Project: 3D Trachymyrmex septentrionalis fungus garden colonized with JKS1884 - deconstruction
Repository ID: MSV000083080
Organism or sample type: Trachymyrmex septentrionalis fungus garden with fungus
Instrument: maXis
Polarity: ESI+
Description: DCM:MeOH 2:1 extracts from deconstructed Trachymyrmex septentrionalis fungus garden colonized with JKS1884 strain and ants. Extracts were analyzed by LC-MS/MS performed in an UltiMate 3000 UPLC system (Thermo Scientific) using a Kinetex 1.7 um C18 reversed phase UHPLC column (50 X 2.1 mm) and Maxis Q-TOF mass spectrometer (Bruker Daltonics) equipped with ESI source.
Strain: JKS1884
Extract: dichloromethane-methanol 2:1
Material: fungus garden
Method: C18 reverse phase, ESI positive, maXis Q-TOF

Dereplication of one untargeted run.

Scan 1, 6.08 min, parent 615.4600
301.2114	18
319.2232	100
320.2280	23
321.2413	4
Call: Ion formula C36H64NaO6+; adduct and structure open. Class: Fatty Acyls.
Annotated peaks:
m/z 319.2232 C18H32NaO3+

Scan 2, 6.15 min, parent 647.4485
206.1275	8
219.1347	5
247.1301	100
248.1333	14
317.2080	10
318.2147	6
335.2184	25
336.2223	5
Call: Ion formula C36H64NaO8+; adduct and structure open.
Annotated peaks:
m/z 335.2184 C18H32NaO4+
m/z 317.2080 C18H30NaO3+
m/z 247.1301 C13H20NaO3+
m/z 219.1347 C12H20NaO2+

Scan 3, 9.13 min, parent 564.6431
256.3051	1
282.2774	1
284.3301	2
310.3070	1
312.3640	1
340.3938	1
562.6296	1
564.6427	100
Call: Ion formula C39H82N+; adduct and structure open. Class: Organonitrogen compounds.
Possible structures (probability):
N-methyl-N-octadecylicosan-1-amine, CCCCCCCCCCCCCCCCCCCCN(C)CCCCCCCCCCCCCCCCCC as [M+H]+, p=24%
ethyl-methyl-dioctadecylazanium, CCCCCCCCCCCCCCCCCC[N+](C)(CC)CCCCCCCCCCCCCCCCCC as [M]+, p=5%
other, p=71%
Annotated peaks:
m/z 564.6427 C39H82N+ (precursor)
m/z 340.3938 C23H50N+
m/z 312.3640 C21H46N+
m/z 284.3301 C19H42N+

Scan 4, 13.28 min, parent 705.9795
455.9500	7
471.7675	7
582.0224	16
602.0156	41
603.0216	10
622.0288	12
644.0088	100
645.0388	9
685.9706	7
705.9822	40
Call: Ion C19H22FKNO20S2+; neutral C19H22FNO20S2, RDBE 9; structure open.
Annotated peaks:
m/z 705.9822 C19H22FKNO20S2+ (precursor)
m/z 685.9706 C19H21KNO20S2+
m/z 644.0088 C19H22FKO19S+•
m/z 622.0288 C19H21KNO20+
m/z 602.0156 C15H21FNO19S2+
